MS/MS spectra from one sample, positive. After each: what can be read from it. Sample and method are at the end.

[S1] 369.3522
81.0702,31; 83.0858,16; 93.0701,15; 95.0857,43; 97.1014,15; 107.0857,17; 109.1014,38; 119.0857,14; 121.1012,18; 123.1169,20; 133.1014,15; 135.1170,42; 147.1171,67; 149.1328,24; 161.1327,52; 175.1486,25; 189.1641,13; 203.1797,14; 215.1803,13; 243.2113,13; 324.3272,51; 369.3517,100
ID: Composition C27H45+; not identified further. Likely class: Steroids and steroid derivatives. Confidence 1.00. RT = 11.7 min.
Chance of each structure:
- Cholesterol, CC(C)CCCC(C)C1CCC2C3CC=C4CC(O)CCC4(C)C3CCC12C as [M+H-H2O]+ 29%
- 5-beta-cholestan-3-beta,6-beta-diol, CC(C)CCCC(C)C1CCC2C3CC(O)C4CC(O)CCC4(C)C3CCC12C as [M+H-2H2O]+ 10%
- CC(C)CCCC(C)C1CCC2C3CCC4CC(O)CC(O)C4(C)C3CCC12C as [M+H-2H2O]+ 5%
- 5beta-cholestane-3alpha,7alpha-diol, CC(C)CCCC(C)C1CCC2C3C(O)CC4CC(O)CCC4(C)C3CCC12C as [M+H-2H2O]+ 4%
- 5alpha-Hydroxycholesterol, CC(C)CCCC(C)C1CCC2C3CCC4(O)CC(O)CCC4(C)C3CCC12C as [M+H-2H2O]+ 3%
- not listed 49%
Fragment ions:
- m/z 369.3517 C27H45+ (precursor)
- m/z 243.2113 C18H27+
- m/z 215.1803 C16H23+
- m/z 203.1797 C15H23+
- m/z 189.1641 C14H21+
- m/z 175.1486 C13H19+
- m/z 161.1327 C12H17+
- m/z 149.1328 C11H17+
- m/z 147.1171 C11H15+
- m/z 135.1170 C10H15+
- m/z 133.1014 C10H13+
- m/z 123.1169 C9H15+
- m/z 121.1012 C9H13+
- m/z 119.0857 C9H11+
- m/z 109.1014 C8H13+
- m/z 107.0857 C8H11+
- m/z 97.1014 C7H13+
- m/z 95.0857 C7H11+
- m/z 93.0701 C7H9+
- m/z 83.0858 C6H11+
- m/z 81.0702 C6H9+

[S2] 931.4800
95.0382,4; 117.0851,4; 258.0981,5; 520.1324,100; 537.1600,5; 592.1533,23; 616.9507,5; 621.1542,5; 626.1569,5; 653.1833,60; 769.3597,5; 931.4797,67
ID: Unassigned. RT = 11.8 min

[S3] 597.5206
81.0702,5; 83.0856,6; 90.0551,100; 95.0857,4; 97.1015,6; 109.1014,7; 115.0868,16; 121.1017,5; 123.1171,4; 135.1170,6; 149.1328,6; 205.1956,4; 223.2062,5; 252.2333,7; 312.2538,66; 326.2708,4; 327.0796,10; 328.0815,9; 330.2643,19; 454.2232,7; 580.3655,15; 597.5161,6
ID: Composition C35H69N2O5+; not identified further. Confidence 0.94. RT = 11.9 min.
Fragment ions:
- m/z 597.5161 C35H69N2O5+ (precursor)
- m/z 330.2643 C18H36NO4+
- m/z 312.2538 C18H34NO3+
- m/z 252.2333 C16H30NO+
- m/z 223.2062 C15H27O+
- m/z 205.1956 C15H25+
- m/z 149.1328 C11H17+
- m/z 135.1170 C10H15+
- m/z 123.1171 C9H15+
- m/z 121.1017 C9H13+
- m/z 115.0868 C5H11N2O+
- m/z 109.1014 C8H13+
- m/z 97.1015 C7H13+
- m/z 95.0857 C7H11+
- m/z 90.0551 C3H8NO2+
- m/z 83.0856 C6H11+
- m/z 81.0702 C6H9+

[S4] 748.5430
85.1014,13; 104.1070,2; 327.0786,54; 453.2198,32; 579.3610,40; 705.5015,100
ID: Unassigned. RT = 12.0 min

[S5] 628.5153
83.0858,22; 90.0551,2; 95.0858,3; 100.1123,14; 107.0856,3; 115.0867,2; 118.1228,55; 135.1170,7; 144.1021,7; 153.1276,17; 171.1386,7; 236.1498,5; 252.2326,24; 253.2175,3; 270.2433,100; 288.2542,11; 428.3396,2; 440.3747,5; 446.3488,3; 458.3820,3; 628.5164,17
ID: Ion C36H70NO7+, likely [M+H]+ of C36H69NO7; structure open. Likely class: Fatty Acyls. Confidence 0.99. RT = 12.0 min.
Chance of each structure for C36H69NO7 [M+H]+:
- CCCCCCCC(O)CC(=O)OC(CCCCCCC)CC(=O)OC(CCCCCCC)CC(=O)NC(CO)CC(C)C (in silico) 16%
- not listed 84%
Fragment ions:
- m/z 628.5164 C36H70NO7+ (precursor)
- m/z 440.3747 C26H50NO4+
- m/z 288.2542 C16H34NO3+
- m/z 270.2433 C16H32NO2+
- m/z 252.2326 C16H30NO+
- m/z 236.1498 C10H22NO5+
- m/z 171.1386 C10H19O2+
- m/z 153.1276 C10H17O+
- m/z 144.1021 C7H14NO2+
- m/z 135.1170 C10H15+
- m/z 118.1228 C6H16NO+
- m/z 100.1123 C6H14N+
- m/z 83.0858 C6H11+

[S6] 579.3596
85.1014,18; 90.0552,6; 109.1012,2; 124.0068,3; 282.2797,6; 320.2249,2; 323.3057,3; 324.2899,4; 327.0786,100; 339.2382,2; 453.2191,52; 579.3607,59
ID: Ion C36H52O4P+, likely [M+H]+ of C36H51O4P; structure open. Likely class: Organic phosphoric acids and derivatives. Confidence 0.94. RT = 12.1 min.
Chance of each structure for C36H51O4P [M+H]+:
- bis(4-nonylphenyl) phenyl phosphate, CCCCCCCCCc1ccc(OP(=O)(Oc2ccccc2)Oc2ccc(CCCCCCCCC)cc2)cc1 5%
- bis(2-nonylphenyl) phenyl phosphate, CCCCCCCCCc1ccccc1OP(=O)(Oc1ccccc1)Oc1ccccc1CCCCCCCCC 5%
- not listed 90%
Fragment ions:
- m/z 579.3607 C36H52O4P+ (precursor)
- m/z 453.2191 C27H34O4P+
- m/z 327.0786 C18H16O4P+
- m/z 85.1014 C6H13+

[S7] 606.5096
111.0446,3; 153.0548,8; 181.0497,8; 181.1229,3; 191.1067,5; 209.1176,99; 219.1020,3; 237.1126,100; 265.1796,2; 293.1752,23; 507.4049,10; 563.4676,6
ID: Ion formula probably C37H68NO5+. Confidence 0.75. RT = 12.1 min.
Fragment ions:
- m/z 563.4676 C35H63O5+
- m/z 507.4049 C31H55O5+
- m/z 293.1752 C17H25O4+
- m/z 237.1126 C13H17O4+
- m/z 209.1176 C12H17O3+
- m/z 191.1067 C12H15O2+
- m/z 181.0497 C9H9O4+
- m/z 153.0548 C8H9O3+

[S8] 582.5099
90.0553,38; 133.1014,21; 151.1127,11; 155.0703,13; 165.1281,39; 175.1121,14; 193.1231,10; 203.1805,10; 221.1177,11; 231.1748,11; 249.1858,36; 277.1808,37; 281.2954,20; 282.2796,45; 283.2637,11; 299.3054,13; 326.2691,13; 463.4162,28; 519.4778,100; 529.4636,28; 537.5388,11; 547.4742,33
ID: Composition C35H68NO5+; not identified further. Confidence 0.97. RT = 12.3 min.
Fragment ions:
- m/z 547.4742 C35H63O4+
- m/z 529.4636 C35H61O3+
- m/z 519.4778 C34H63O3+
- m/z 463.4162 C30H55O3+
- m/z 326.2691 C19H36NO3+
- m/z 283.2637 C18H35O2+
- m/z 282.2796 C18H36NO+
- m/z 277.1808 C17H25O3+
- m/z 249.1858 C16H25O2+
- m/z 231.1748 C16H23O+
- m/z 221.1177 C13H17O3+
- m/z 203.1805 C15H23+
- m/z 193.1231 C12H17O2+
- m/z 175.1121 C12H15O+
- m/z 165.1281 C11H17O+
- m/z 155.0703 C8H11O3+
- m/z 151.1127 C10H15O+
- m/z 133.1014 C10H13+

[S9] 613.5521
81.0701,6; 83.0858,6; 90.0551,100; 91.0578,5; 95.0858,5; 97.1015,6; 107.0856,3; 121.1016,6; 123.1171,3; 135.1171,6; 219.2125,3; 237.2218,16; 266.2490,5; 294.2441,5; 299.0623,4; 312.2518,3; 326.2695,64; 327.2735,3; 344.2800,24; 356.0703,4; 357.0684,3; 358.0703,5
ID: Composition C36H73N2O5+; not identified further. Confidence 0.99. RT = 12.4 min.
Fragment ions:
- m/z 344.2800 C19H38NO4+
- m/z 326.2695 C19H36NO3+
- m/z 294.2441 C18H32NO2+
- m/z 266.2490 C17H32NO+
- m/z 237.2218 C16H29O+
- m/z 135.1171 C10H15+
- m/z 121.1016 C9H13+
- m/z 97.1015 C7H13+
- m/z 95.0858 C7H11+
- m/z 90.0551 C3H8NO2+
- m/z 83.0858 C6H11+
- m/z 81.0701 C6H9+

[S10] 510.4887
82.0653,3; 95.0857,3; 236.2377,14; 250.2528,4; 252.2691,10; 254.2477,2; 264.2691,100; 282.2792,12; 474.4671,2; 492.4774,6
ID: Level 3: Cer 18:1;O2/14:0 | C32H63NO3 | [M+H]+. RT = 12.6 min.
Fragment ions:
- m/z 492.4774 C32H62NO2+
- m/z 282.2792 C18H36NO+
- m/z 264.2691 C18H34N+
- m/z 252.2691 C17H34N+
- m/z 236.2377 C16H30N+

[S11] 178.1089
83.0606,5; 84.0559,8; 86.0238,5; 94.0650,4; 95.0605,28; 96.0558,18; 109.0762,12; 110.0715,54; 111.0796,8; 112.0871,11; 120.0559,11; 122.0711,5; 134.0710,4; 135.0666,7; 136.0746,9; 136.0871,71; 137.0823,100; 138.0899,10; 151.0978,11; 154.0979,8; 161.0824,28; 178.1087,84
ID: Composition C8H12N5+; not identified further. Confidence 1.00. RT = 12.7 min.
Fragment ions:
- m/z 178.1087 C8H12N5+ (precursor)
- m/z 161.0824 C8H9N4+
- m/z 151.0978 C7H11N4+
- m/z 137.0823 C6H9N4+
- m/z 136.0871 C7H10N3+
- m/z 135.0666 C6H7N4+
- m/z 134.0710 C7H8N3+
- m/z 122.0711 C6H8N3+
- m/z 120.0559 C6H6N3+
- m/z 112.0871 C5H10N3+
- m/z 110.0715 C5H8N3+
- m/z 109.0762 C6H9N2+
- m/z 96.0558 C4H6N3+
- m/z 95.0605 C5H7N2+
- m/z 94.0650 C6H8N+
- m/z 84.0559 C3H6N3+
- m/z 83.0606 C4H7N2+

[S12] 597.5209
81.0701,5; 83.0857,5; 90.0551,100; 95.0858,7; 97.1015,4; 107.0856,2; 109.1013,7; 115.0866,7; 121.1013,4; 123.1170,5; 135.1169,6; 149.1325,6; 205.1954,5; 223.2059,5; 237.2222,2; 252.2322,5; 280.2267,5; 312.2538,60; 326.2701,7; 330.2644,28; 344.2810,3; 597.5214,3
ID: Composition C35H69N2O5+; not identified further. Confidence 0.94. RT = 13.0 min.
Fragment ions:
- m/z 597.5214 C35H69N2O5+ (precursor)
- m/z 330.2644 C18H36NO4+
- m/z 326.2701 C19H36NO3+
- m/z 312.2538 C18H34NO3+
- m/z 280.2267 C17H30NO2+
- m/z 252.2322 C16H30NO+
- m/z 223.2059 C15H27O+
- m/z 205.1954 C15H25+
- m/z 149.1325 C11H17+
- m/z 135.1169 C10H15+
- m/z 123.1170 C9H15+
- m/z 121.1013 C9H13+
- m/z 115.0866 C5H11N2O+
- m/z 109.1013 C8H13+
- m/z 97.1015 C7H13+
- m/z 95.0858 C7H11+
- m/z 90.0551 C3H8NO2+
- m/z 83.0857 C6H11+
- m/z 81.0701 C6H9+

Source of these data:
Source given for the study: environmental samples
MS platform: Q Exactive
Material: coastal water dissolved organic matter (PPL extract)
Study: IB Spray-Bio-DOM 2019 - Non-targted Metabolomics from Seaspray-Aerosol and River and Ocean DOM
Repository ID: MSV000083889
